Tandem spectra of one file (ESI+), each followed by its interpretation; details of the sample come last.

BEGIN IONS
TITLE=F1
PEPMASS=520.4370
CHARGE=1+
57.070 15 C4H9+
71.086 11 C5H11+
85.101 8 C6H13+
149.023 3
242.285 100 C16H36N+
243.288 5
END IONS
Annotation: Level 4: C32H58NO4+. Observed at 322 s.

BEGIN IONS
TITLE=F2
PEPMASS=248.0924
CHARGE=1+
56.965 5
74.920 5
84.045 40 C4H6NO+
84.960 10
91.054 23 C7H7+
91.891 4
102.055 10 C4H8NO2+
123.126 4
124.087 39
130.050 100 C5H8NO3+
136.076 24 C8H10NO+
210.921 8
224.925 5
END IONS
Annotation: Composition C13H14NO4+; not identified further. Class: Carboxylic acids and derivatives. Estimated probability 0.97. Observed at 105 s.
Chance of each structure: N-Phenylacetylglutamic acid, O=C(O)CCC(NC(=O)Cc1ccccc1)C(=O)O as [M+H-H2O]+, p=0.30; 5-oxo-1-(2-phenylacetyl)pyrrolidine-2-carboxylic acid, O=C(O)C1CCC(=O)N1C(=O)Cc1ccccc1 as [M+H]+, p=0.04; N-(2,6-dioxooxan-3-yl)-2-phenylacetamide, O=C(Cc1ccccc1)NC1CCC(=O)OC1=O as [M+H]+, p=0.03; not listed, p=0.63

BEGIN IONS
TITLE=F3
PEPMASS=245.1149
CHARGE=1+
50.994 2
55.055 3 C4H7+
57.034 3 C3H5O+
69.070 3 C5H9+
74.096 3
95.086 3 C7H11+
97.101 6 C7H13+
104.885 3
107.085 5 C8H11+
109.065 5 C7H9O+
114.143 3
125.096 5 C8H13O+
129.070 3 C10H9+
132.958 3
135.117 4 C10H15+
163.002 4
189.112 4
228.197 3
245.115 100 C13H18NaO3+ precursor
END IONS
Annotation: Composition C13H18NaO3+; not identified further. Another ion of the same compound would help confirm this. Estimated probability 0.97. Observed at 208 s.

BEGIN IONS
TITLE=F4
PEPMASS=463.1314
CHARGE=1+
57.070 7 C4H9+
73.029 8 C3H5O2+
82.945 4
87.044 8 C4H7O2+
89.060 20
91.057 28 C4H11S+
97.065 6 C6H9O+
115.933 4
133.086 8
143.177 4
158.907 4
167.055 19
213.038 5
223.064 67
225.043 55
227.022 8
281.050 5
285.010 8
299.061 100 C16H13NO3S+•
355.069 10 C19H10F3N2O2+
431.678 6
END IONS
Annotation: Composition C23H22F3N2O3S+; not identified further. Estimated probability 0.99. Observed at 334 s.

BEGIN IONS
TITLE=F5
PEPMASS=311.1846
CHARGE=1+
57.071 18 C4H9+
69.070 3
81.070 4
93.070 3
95.085 3
97.102 4
99.044 3
109.102 3
111.044 3
119.087 3
131.086 4 C10H11+
149.025 3
153.055 5 C8H9O3+
181.051 3
209.118 100 C12H17O3+
210.121 5
237.112 72 C13H17O4+ (C4H10O lost)
238.117 4
255.123 16 C13H19O5+ (C4H8 lost)
288.928 3
293.176 4 C17H25O4+ (H2O lost)
311.185 3 C17H27O5+ precursor
END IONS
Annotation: Ion formula probably C17H27O5+. Estimated probability 0.83. Observed at 273 s.

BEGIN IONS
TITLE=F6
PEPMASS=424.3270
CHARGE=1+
57.034 100 C3H5O+
59.050 36 C3H7O+
90.977 4
97.065 3
99.080 17 C6H11O+
101.096 7 C6H13O+
115.075 15 C6H11O2+
117.091 10 C6H13O2+
157.123 43 C9H17O2+
175.133 3
220.936 4
END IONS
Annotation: Ion C21H46NO7+, likely [M+NH4]+ of C21H42O7; structure open. Class: Organooxygen compounds. Estimated probability 0.96. Observed at 268 s.
Chance of each structure for C21H42O7 [M+NH4]+: C=CCOCC(C)OCC(C)OCC(C)OCC(C)OCC(C)OCC(C)O, p=0.48; C=CCOC(C)COC(C)COC(C)COC(C)COC(C)COC(C)CO (in silico), p=0.04; not listed, p=0.48

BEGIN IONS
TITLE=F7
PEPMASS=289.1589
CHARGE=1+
57.071 16 C4H9+
71.050 12 C4H7O+
71.086 15 C5H11+
85.101 7 C6H13+
90.977 5
91.054 100 C7H7+
105.070 4
109.102 4
129.070 22 C10H9+
141.070 20 C11H9+
179.085 44 C14H11+
215.086 13 C17H11+ (C4H10O lost)
216.094 5
229.101 13 C18H13+ (C3H8O lost)
231.116 4 C18H15+ (C3H6O lost)
241.102 4 C19H13+ (C2H8O lost)
242.109 20 C19H14+•
257.132 70 C20H17+ (CH4O lost)
258.136 6
267.059 5
271.205 4
289.160 18 C21H21O+ precursor
END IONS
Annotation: Composition C21H21O+; not identified further. Estimated probability 0.99. Observed at 327 s.

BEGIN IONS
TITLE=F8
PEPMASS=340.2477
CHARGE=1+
58.066 50 C3H8N+
59.074 95
80.948 10
81.070 8 C6H9+
85.029 100 C4H5O2+
95.086 23 C7H11+
99.961 5
112.133 5
185.027 6
227.917 6
281.173 8
340.250 77 C19H34NO4+ precursor
END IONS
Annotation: Composition C19H34NO4+; not identified further. Class: Fatty Acyls. Estimated probability 1.00. Observed at 249 s.

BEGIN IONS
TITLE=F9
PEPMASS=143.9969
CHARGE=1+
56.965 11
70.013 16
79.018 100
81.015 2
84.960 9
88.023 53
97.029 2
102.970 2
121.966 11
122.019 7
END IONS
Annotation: No annotation. Observed at 245 s.

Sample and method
Source: Homo sapiens
MS platform: Q Exactive
Material: standard mix of compounds
Run type: standard
Method: C18 positive ESI, Q Exactive
Project: Amerindians UrbanizationGradient
Keywords: feces, urine, skin, urban
